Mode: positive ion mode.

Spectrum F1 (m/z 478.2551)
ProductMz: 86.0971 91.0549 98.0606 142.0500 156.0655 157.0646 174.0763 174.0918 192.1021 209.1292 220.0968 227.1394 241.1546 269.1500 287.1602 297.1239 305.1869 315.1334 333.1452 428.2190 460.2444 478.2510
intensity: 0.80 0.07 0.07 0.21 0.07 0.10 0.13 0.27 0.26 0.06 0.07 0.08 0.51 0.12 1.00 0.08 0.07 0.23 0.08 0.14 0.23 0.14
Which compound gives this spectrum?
Ion C24H36N3O7+, likely [M+H]+ of C24H35N3O7; structure open. Confidence 0.92. RT = 400 s.
Fragment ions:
- 86.0971 C5H12N+
- 91.0549 C7H7+
- 98.0606 C5H8NO+
- 142.0500 C6H8NO3+
- 156.0655 C7H10NO3+
- 157.0646 C11H9O+
- 174.0763 C7H12NO4+
- 174.0918 C11H12NO+
- 192.1021 C11H14NO2+
- 209.1292 C11H17N2O2+
- 220.0968 C12H14NO3+
- 227.1394 C11H19N2O3+
- 241.1546 C12H21N2O3+
- 269.1500 C13H21N2O4+
- 287.1602 C13H23N2O5+
- 305.1869 C17H25N2O3+
- 333.1452 C17H21N2O5+
- 428.2190 C23H30N3O5+ loss of CH6O2
- 460.2444 C24H34N3O6+ loss of H2O
- 478.2510 C24H36N3O7+ precursor

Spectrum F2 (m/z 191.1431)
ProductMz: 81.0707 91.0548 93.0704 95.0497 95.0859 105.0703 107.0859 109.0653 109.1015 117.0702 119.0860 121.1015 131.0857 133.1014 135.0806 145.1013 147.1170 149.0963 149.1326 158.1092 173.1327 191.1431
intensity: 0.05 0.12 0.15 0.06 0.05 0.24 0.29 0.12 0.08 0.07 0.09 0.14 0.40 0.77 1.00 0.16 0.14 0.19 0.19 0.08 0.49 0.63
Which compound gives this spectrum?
The ion is C13H19O+. Confidence 1.00. RT = 427 s.
Fragment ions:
- 81.0707 C6H9+
- 91.0548 C7H7+
- 93.0704 C7H9+ loss of C6H10O
- 95.0497 C6H7O+ loss of C7H12
- 95.0859 C7H11+ loss of C6H8O
- 105.0703 C8H9+ loss of C5H10O
- 107.0859 C8H11+ loss of C5H8O
- 109.0653 C7H9O+ loss of C6H10
- 109.1015 C8H13+ loss of C5H6O
- 117.0702 C9H9+ loss of C4H10O
- 119.0860 C9H11+ loss of C4H8O
- 121.1015 C9H13+ loss of C4H6O
- 131.0857 C10H11+ loss of C3H8O
- 133.1014 C10H13+ loss of C3H6O
- 135.0806 C9H11O+ loss of C4H8
- 145.1013 C11H13+ loss of C2H6O
- 147.1170 C11H15+ loss of C2H4O
- 149.0963 C10H13O+ loss of C3H6
- 149.1326 C11H17+ loss of C2H2O
- 173.1327 C13H17+ loss of H2O
- 191.1431 C13H19O+ precursor

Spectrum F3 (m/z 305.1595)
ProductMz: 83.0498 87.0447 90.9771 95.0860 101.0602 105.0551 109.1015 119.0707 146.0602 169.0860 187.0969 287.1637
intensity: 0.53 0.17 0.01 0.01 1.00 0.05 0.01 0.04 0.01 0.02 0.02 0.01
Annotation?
Ion C14H25O7+, likely [M+H]+ of C14H24O7; structure open. Confidence 0.99. RT = 389 s.
Fragment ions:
- 83.0498 C5H7O+
- 87.0447 C4H7O2+
- 101.0602 C5H9O2+
- 105.0551 C4H9O3+

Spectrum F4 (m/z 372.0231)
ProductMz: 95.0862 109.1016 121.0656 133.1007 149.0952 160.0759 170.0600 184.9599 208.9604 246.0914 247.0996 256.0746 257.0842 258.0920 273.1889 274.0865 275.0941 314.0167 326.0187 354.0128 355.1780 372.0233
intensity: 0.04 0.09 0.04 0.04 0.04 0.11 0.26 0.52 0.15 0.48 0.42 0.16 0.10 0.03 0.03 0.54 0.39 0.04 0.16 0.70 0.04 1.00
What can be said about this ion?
Ion C18H15BrNO3+, likely [M+H]+ of C18H14BrNO3; structure open. Confidence 0.92. RT = 407 s.
Fragment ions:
- 121.0656 C8H9O+
- 160.0759 C10H10NO+
- 170.0600 C11H8NO+
- 184.9599 C7H6BrO+
- 208.9604 C9H6BrO+
- 246.0914 C17H12NO+
- 247.0996 C17H13NO+•
- 257.0842 C18H11NO+•
- 258.0920 C18H12NO+
- 274.0865 C18H12NO2+ loss of H3BrO
- 275.0941 C18H13NO2+•
- 326.0187 C17H13BrNO+ loss of CH2O2
- 354.0128 C18H13BrNO2+ loss of H2O
- 372.0233 C18H15BrNO3+ precursor

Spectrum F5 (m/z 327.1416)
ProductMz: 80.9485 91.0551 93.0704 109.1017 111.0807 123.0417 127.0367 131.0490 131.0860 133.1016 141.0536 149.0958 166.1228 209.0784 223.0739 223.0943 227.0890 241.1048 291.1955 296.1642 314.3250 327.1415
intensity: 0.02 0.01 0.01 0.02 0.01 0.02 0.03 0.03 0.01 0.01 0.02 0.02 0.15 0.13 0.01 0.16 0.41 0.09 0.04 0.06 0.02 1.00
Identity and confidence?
Ion C14H24NaO7+, likely [M+Na]+ of C14H24O7; structure open. Confidence 0.94. RT = 387 s.
Fragment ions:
- 109.1017 C8H13+
- 127.0367 C4H8NaO3+
- 131.0490 C9H7O+
- 149.0958 C10H13O+
- 209.0784 C9H14NaO4+
- 223.0943 C10H16NaO4+
- 227.0890 C9H16NaO5+
- 241.1048 C10H18NaO5+ loss of C4H6O2
- 327.1415 C14H24NaO7+ precursor

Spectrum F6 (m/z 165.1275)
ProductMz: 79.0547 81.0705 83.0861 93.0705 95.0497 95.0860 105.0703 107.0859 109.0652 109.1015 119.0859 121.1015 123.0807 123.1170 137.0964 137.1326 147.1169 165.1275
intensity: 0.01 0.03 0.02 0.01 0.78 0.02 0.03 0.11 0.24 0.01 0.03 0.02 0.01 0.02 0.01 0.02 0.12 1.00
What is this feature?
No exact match. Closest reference: Cashmeran, CC1C(C)(C)C2=C(C(=O)CCC2)C1(C)C ([M+H]+ 207.1743), shifted by -42.0470 (-C3H6). Likely C11H16O, observed as [M+H]+. Treat the relationship as a lead only. RT = 422 s.
Fragment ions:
- 79.0547 C6H7+ loss of C5H10O
- 81.0705 C6H9+ loss of C5H8O
- 93.0705 C7H9+ loss of C4H8O
- 95.0497 C6H7O+ loss of C5H10
- 95.0860 C7H11+ loss of C4H6O
- 105.0703 C8H9+ loss of C3H8O
- 107.0859 C8H11+ loss of C3H6O
- 109.0652 C7H9O+ loss of C4H8
- 109.1015 C8H13+ loss of C3H4O
- 119.0859 C9H11+ loss of C2H6O
- 121.1015 C9H13+ loss of C2H4O
- 123.0807 C8H11O+ loss of C3H6
- 137.0964 C9H13O+ loss of C2H4
- 147.1169 C11H15+ loss of H2O
- 165.1275 C11H17O+ precursor

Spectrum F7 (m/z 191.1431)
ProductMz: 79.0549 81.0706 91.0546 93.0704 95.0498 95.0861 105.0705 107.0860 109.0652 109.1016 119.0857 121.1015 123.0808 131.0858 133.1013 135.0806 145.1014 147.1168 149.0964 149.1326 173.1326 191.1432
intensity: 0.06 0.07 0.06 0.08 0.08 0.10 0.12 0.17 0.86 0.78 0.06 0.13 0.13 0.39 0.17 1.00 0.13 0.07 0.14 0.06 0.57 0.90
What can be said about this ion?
The ion is C13H19O+. Confidence 1.00. RT = 382 s.
Fragment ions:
- 79.0549 C6H7+
- 81.0706 C6H9+
- 91.0546 C7H7+
- 93.0704 C7H9+ loss of C6H10O
- 95.0498 C6H7O+ loss of C7H12
- 95.0861 C7H11+ loss of C6H8O
- 105.0705 C8H9+ loss of C5H10O
- 107.0860 C8H11+ loss of C5H8O
- 109.0652 C7H9O+ loss of C6H10
- 109.1016 C8H13+ loss of C5H6O
- 119.0857 C9H11+ loss of C4H8O
- 121.1015 C9H13+ loss of C4H6O
- 123.0808 C8H11O+ loss of C5H8
- 131.0858 C10H11+ loss of C3H8O
- 133.1013 C10H13+ loss of C3H6O
- 135.0806 C9H11O+ loss of C4H8
- 145.1014 C11H13+ loss of C2H6O
- 147.1168 C11H15+ loss of C2H4O
- 149.0964 C10H13O+ loss of C3H6
- 149.1326 C11H17+ loss of C2H2O
- 173.1326 C13H17+ loss of H2O
- 191.1432 C13H19O+ precursor

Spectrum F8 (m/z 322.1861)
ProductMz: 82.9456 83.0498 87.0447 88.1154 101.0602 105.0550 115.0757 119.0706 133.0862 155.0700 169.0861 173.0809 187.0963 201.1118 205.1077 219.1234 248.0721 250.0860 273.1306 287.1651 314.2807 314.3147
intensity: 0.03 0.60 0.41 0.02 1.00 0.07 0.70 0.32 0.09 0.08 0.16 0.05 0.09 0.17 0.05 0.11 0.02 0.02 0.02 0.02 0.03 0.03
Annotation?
Ion C14H28NO7+, likely [M+NH4]+ of C14H24O7; structure open. Confidence 0.97. RT = 419 s.
Fragment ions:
- 83.0498 C5H7O+
- 87.0447 C4H7O2+
- 101.0602 C5H9O2+
- 105.0550 C4H9O3+
- 115.0757 C6H11O2+
- 119.0706 C5H11O3+
- 133.0862 C6H13O3+
- 155.0700 C8H11O3+
- 169.0861 C9H13O3+
- 173.0809 C8H13O4+
- 187.0963 C9H15O4+
- 201.1118 C10H17O4+
- 205.1077 C9H17O5+
- 219.1234 C10H19O5+
Ranked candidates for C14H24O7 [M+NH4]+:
- COC(=O)CC(C)OC(=O)CC(C)OC(=O)CC(C)OC (0.14)
- CCC(CC(=O)OC(C)CC(=O)OC)OC(=O)CC(C)O (in silico) (0.03)
- something else (0.83)

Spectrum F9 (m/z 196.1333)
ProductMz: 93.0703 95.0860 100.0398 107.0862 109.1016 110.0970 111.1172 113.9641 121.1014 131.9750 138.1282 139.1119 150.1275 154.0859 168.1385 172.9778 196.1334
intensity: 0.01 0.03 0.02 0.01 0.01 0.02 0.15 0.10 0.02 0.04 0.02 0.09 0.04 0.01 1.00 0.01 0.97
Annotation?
The ion is C11H18NO2+. Confidence 0.99. RT = 380 s.
Fragment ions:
- 111.1172 C8H15+ loss of C3H3NO2
- 139.1119 C9H15O+ loss of C2H3NO
- 168.1385 C10H18NO+ loss of CO
- 196.1334 C11H18NO2+ precursor

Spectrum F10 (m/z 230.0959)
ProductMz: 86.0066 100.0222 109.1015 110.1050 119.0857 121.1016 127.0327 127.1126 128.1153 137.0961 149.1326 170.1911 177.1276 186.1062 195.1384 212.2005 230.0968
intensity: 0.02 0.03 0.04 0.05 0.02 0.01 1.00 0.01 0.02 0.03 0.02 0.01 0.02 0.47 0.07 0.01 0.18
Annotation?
The ion is C9H16N3O2S+. Confidence 1.00. RT = 407 s.
Fragment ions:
- 127.0327 C5H7N2S+
- 186.1062 C8H16N3S+ loss of CO2
- 230.0968 C9H16N3O2S+ precursor

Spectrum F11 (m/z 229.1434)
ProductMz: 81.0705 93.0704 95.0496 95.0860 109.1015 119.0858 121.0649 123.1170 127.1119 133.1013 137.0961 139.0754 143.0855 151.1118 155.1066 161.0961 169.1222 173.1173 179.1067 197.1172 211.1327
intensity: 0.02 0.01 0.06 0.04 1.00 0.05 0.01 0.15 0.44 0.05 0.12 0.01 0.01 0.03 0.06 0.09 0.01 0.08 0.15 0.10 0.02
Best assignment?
Ion C12H21O4+, likely [M+H]+ of C12H20O4; structure open. Confidence 0.99. RT = 396 s.
Fragment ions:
- 95.0496 C6H7O+
- 109.1015 C8H13+
- 119.0858 C9H11+
- 123.1170 C9H15+
- 127.1119 C8H15O+
- 133.1013 C10H13+ loss of C2H8O4
- 137.0961 C9H13O+ loss of C3H8O3
- 155.1066 C9H15O2+ loss of C3H6O2
- 161.0961 C11H13O+ loss of CH8O3
- 173.1173 C9H17O3+ loss of C3H4O
- 179.1067 C11H15O2+ loss of CH6O2
- 197.1172 C11H17O3+ loss of CH4O

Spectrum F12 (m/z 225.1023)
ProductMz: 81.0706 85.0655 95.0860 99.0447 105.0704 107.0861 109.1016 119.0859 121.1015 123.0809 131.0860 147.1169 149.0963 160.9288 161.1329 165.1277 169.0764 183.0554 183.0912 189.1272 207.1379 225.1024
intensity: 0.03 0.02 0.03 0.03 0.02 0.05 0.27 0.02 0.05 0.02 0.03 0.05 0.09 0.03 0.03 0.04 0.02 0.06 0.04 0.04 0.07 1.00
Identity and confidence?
Precursor ion composition C14H13N2O+; no structure assigned. RT = 421 s.
Fragment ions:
- 81.0706 C6H9+
- 105.0704 C8H9+
- 131.0860 C10H11+ loss of C4H2N2O
- 169.0764 C11H9N2+ loss of C3H4O
- 183.0554 C11H7N2O+ loss of C3H6
- 183.0912 C12H11N2+ loss of C2H2O
- 225.1024 C14H13N2O+ precursor

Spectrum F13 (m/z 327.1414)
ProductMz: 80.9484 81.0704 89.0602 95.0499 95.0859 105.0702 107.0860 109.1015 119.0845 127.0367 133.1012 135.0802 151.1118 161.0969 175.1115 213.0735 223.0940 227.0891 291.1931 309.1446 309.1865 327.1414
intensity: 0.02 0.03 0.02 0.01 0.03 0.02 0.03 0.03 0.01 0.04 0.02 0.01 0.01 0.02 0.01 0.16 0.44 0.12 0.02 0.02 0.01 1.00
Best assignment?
Ion C14H24NaO7+, likely [M+Na]+ of C14H24O7; structure open. Confidence 0.92. RT = 419 s.
Fragment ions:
- 81.0704 C6H9+
- 89.0602 C4H9O2+
- 95.0859 C7H11+
- 105.0702 C8H9+
- 107.0860 C8H11+
- 109.1015 C8H13+
- 127.0367 C4H8NaO3+
- 161.0969 C11H13O+
- 213.0735 C8H14NaO5+
- 223.0940 C10H16NaO4+
- 227.0891 C9H16NaO5+
- 327.1414 C14H24NaO7+ precursor
Ranked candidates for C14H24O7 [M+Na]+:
- CCOC(=O)CC(C)OC(=O)CC(C)OC(=O)CC(C)O (0.23)
- 6-[4-(4-hydroxybutanoyloxy)butanoyloxy]hexanoic acid, O=C(O)CCCCCOC(=O)CCCOC(=O)CCCO (0.03)
- something else (0.74)

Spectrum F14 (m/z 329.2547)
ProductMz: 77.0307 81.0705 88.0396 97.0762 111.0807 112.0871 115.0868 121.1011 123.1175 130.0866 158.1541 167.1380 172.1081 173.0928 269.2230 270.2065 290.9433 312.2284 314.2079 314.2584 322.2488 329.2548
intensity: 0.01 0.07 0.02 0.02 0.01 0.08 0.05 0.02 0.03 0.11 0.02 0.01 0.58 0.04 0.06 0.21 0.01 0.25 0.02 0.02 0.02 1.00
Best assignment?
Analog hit: a known compound | CCCCCCCCC(=O)NCCCCN=C(N)N | [M+H]+ | delta +58.0055 | +C2H2O2. Ion C16H33N4O3+, neutral C16H32N4O3. The link is tentative. RT = 413 s.
Fragment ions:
- 81.0705 C6H9+
- 97.0762 C5H9N2+
- 115.0868 C5H11N2O+
- 123.1175 C9H15+
- 130.0866 C6H12NO2+
- 158.1541 C9H20NO+
- 172.1081 C7H14N3O2+
- 173.0928 C7H13N2O3+
- 269.2230 C15H29N2O2+ loss of CH4N2O
- 270.2065 C15H28NO3+ loss of CH5N3
- 312.2284 C16H30N3O3+ loss of NH3
- 329.2548 C16H33N4O3+ precursor

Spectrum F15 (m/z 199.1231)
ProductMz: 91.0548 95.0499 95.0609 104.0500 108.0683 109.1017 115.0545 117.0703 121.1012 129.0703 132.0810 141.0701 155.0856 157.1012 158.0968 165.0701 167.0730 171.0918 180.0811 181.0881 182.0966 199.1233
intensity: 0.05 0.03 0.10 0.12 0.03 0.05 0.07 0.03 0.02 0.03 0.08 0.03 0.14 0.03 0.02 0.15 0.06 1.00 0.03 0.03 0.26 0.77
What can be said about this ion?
Ion C13H15N2+, likely [M+H]+ of C13H14N2; structure open. Confidence 0.75. RT = 374 s.
Fragment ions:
- 91.0548 C7H7+
- 95.0609 C5H7N2+
- 104.0500 C7H6N+ loss of C6H9N
- 115.0545 C9H7+ loss of C4H8N2
- 132.0810 C9H10N+ loss of C4H5N
- 155.0856 C12H11+ loss of CH4N2
- 171.0918 C11H11N2+ loss of C2H4
- 182.0966 C13H12N+ loss of NH3
- 199.1233 C13H15N2+ precursor

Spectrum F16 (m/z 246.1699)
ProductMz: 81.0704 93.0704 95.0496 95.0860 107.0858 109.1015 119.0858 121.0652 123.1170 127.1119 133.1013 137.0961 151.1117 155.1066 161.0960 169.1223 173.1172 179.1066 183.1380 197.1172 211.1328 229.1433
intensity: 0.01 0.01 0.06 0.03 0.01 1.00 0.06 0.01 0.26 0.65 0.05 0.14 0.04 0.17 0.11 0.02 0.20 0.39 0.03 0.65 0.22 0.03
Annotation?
The ion is C12H24NO4+. Confidence 1.00. RT = 396 s.
Fragment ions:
- 95.0496 C6H7O+
- 109.1015 C8H13+
- 119.0858 C9H11+
- 123.1170 C9H15+
- 127.1119 C8H15O+
- 133.1013 C10H13+
- 137.0961 C9H13O+
- 155.1066 C9H15O2+ loss of C3H9NO2
- 161.0960 C11H13O+ loss of CH11NO3
- 173.1172 C9H17O3+ loss of C3H7NO
- 179.1066 C11H15O2+ loss of CH9NO2
- 197.1172 C11H17O3+ loss of CH7NO
- 211.1328 C12H19O3+ loss of H2O + NH3

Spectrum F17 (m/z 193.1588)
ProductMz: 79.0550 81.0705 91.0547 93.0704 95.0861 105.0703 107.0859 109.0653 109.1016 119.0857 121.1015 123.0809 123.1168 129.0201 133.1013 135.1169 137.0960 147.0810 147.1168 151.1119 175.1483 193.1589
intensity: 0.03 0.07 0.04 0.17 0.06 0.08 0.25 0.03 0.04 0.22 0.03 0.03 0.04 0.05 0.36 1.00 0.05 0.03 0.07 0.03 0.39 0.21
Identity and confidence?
Ion C13H21O+, likely [M+H]+ of C13H20O; structure open. Confidence 0.79. RT = 416 s.
Fragment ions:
- 81.0705 C6H9+
- 91.0547 C7H7+
- 93.0704 C7H9+
- 95.0861 C7H11+ loss of C6H10O
- 105.0703 C8H9+ loss of C5H12O
- 107.0859 C8H11+ loss of C5H10O
- 109.1016 C8H13+ loss of C5H8O
- 119.0857 C9H11+ loss of C4H10O
- 133.1013 C10H13+ loss of C3H8O
- 135.1169 C10H15+ loss of C3H6O
- 137.0960 C9H13O+ loss of C4H8
- 147.1168 C11H15+ loss of C2H6O
- 175.1483 C13H19+ loss of H2O
- 193.1589 C13H21O+ precursor
Ranked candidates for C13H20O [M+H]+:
- Ionone, CC(=O)C=CC1C(C)=CCCC1(C)C (0.10)
- 1-(3-methyl-6-prop-1-en-2-ylcyclohex-2-en-1-yl)propan-2-one, C=C(C)C1CCC(C)=CC1CC(C)=O (0.05)
- pseudoionone, CC(=O)C=CC=C(C)CCC=C(C)C (0.04)
- something else (0.81)

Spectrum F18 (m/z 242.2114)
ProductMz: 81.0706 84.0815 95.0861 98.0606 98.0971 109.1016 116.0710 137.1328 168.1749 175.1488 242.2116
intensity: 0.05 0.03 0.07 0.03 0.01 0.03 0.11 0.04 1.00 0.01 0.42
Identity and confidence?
The ion is C14H28NO2+. Confidence 1.00. RT = 420 s.
Fragment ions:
- 81.0706 C6H9+
- 95.0861 C7H11+
- 116.0710 C5H10NO2+
- 137.1328 C10H17+
- 168.1749 C11H22N+ loss of C3H6O2
- 242.2116 C14H28NO2+ precursor

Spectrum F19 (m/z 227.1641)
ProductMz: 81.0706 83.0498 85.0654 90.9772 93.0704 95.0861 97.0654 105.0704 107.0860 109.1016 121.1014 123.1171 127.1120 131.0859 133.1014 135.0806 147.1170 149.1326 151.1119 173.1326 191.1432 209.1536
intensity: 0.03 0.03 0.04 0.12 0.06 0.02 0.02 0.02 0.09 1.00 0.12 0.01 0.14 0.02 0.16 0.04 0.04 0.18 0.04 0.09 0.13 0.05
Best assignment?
The ion is C13H23O3+. Confidence 1.00. RT = 400 s.
Fragment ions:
- 85.0654 C5H9O+
- 93.0704 C7H9+
- 107.0860 C8H11+
- 109.1016 C8H13+
- 121.1014 C9H13+
- 127.1120 C8H15O+
- 133.1014 C10H13+ loss of C3H10O3
- 149.1326 C11H17+ loss of C2H6O3
- 151.1119 C10H15O+ loss of C3H8O2
- 173.1326 C13H17+ loss of 3 H2O
- 191.1432 C13H19O+ loss of 2 H2O
- 209.1536 C13H21O2+ loss of H2O

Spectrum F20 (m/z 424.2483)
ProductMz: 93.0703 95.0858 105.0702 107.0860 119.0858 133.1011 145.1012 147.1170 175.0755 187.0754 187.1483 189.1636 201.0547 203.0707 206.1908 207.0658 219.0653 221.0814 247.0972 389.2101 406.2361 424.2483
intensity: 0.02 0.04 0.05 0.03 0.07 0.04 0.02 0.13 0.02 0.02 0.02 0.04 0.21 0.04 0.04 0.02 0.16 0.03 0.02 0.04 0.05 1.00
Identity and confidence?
The ion is C26H34NO4+. Confidence 0.99. RT = 422 s.
Fragment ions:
- 93.0703 C7H9+
- 95.0858 C7H11+
- 105.0702 C8H9+
- 107.0860 C8H11+
- 119.0858 C9H11+
- 133.1011 C10H13+
- 145.1012 C11H13+
- 147.1170 C11H15+
- 175.0755 C11H11O2+
- 187.0754 C12H11O2+
- 187.1483 C14H19+
- 189.1636 C14H21+
- 201.0547 C12H9O3+
- 203.0707 C12H11O3+
- 206.1908 C14H24N+
- 207.0658 C11H11O4+
- 219.0653 C12H11O4+
- 221.0814 C12H13O4+
- 247.0972 C14H15O4+
- 424.2483 C26H34NO4+ precursor

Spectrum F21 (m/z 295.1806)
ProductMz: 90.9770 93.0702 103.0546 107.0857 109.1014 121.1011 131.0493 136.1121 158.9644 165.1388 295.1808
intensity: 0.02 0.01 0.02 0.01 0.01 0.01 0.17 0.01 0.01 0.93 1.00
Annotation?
Ion C19H23N2O+, likely [M+H]+ of C19H22N2O; structure open. Confidence 0.71. RT = 382 s.
Fragment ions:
- 131.0493 C9H7O+
- 165.1388 C10H17N2+
- 295.1808 C19H23N2O+ precursor

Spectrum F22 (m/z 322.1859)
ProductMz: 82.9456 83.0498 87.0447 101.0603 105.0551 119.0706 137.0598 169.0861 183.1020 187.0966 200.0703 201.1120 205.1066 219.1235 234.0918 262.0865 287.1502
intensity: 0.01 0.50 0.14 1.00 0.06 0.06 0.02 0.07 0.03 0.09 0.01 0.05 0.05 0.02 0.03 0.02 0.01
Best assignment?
Ion C14H28NO7+, likely [M+NH4]+ of C14H24O7; structure open. Confidence 0.99. RT = 394 s.
Fragment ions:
- 83.0498 C5H7O+
- 87.0447 C4H7O2+
- 101.0603 C5H9O2+
- 105.0551 C4H9O3+
- 119.0706 C5H11O3+
- 169.0861 C9H13O3+
- 187.0966 C9H15O4+
- 201.1120 C10H17O4+
- 205.1066 C9H17O5+

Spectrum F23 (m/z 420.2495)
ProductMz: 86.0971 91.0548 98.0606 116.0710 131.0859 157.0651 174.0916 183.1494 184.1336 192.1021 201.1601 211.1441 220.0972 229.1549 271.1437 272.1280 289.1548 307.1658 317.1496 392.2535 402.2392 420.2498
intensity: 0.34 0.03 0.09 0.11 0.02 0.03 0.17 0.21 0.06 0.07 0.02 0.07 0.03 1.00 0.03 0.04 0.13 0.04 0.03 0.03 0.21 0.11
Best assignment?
Ion C22H34N3O5+, likely [M+H]+ of C22H33N3O5; structure open. Confidence 0.86. RT = 375 s.
Fragment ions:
- 86.0971 C5H12N+
- 98.0606 C5H8NO+
- 116.0710 C5H10NO2+
- 174.0916 C11H12NO+
- 183.1494 C10H19N2O+
- 184.1336 C10H18NO2+
- 192.1021 C11H14NO2+
- 211.1441 C11H19N2O2+
- 229.1549 C11H21N2O3+
- 289.1548 C16H21N2O3+
- 402.2392 C22H32N3O4+ loss of H2O
- 420.2498 C22H34N3O5+ precursor

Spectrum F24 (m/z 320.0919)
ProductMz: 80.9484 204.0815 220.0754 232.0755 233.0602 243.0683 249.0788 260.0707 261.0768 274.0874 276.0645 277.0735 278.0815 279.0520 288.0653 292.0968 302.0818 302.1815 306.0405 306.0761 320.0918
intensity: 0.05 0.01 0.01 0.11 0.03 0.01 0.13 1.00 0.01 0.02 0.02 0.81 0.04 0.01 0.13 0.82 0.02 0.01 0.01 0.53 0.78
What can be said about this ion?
The ion is C19H14NO4+. Confidence 1.00. RT = 402 s.
Fragment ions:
- 232.0755 C16H10NO+ loss of C3H4O3
- 249.0788 C16H11NO2+•
- 260.0707 C17H10NO2+ loss of C2H4O2
- 277.0735 C17H11NO3+•
- 288.0653 C18H10NO3+ loss of CH4O
- 292.0968 C18H14NO3+ loss of CO
- 306.0761 C18H12NO4+ loss of CH2
- 320.0918 C19H14NO4+ precursor

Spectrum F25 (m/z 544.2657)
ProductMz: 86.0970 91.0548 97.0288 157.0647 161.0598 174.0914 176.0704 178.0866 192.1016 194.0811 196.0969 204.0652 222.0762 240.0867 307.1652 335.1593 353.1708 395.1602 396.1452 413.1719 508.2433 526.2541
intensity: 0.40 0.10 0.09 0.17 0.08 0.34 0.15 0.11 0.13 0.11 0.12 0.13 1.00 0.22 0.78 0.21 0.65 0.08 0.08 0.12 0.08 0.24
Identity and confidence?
Ion C28H38N3O8+, likely [M+H]+ of C28H37N3O8; structure open. Class: Carboxylic acids and derivatives. Confidence 0.95. RT = 386 s.
Fragment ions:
- 86.0970 C5H12N+
- 91.0548 C7H7+
- 97.0288 C5H5O2+
- 157.0647 C11H9O+
- 161.0598 C10H9O2+
- 174.0914 C11H12NO+
- 176.0704 C10H10NO2+
- 178.0866 C10H12NO2+
- 192.1016 C11H14NO2+
- 194.0811 C10H12NO3+
- 196.0969 C10H14NO3+
- 204.0652 C11H10NO3+
- 222.0762 C11H12NO4+
- 240.0867 C11H14NO5+
- 307.1652 C16H23N2O4+
- 353.1708 C17H25N2O6+
- 395.1602 C22H23N2O5+
- 396.1452 C22H22NO6+
- 413.1719 C22H25N2O6+

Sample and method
Source given for the study: environmental samples
Instrument: Q Exactive
Study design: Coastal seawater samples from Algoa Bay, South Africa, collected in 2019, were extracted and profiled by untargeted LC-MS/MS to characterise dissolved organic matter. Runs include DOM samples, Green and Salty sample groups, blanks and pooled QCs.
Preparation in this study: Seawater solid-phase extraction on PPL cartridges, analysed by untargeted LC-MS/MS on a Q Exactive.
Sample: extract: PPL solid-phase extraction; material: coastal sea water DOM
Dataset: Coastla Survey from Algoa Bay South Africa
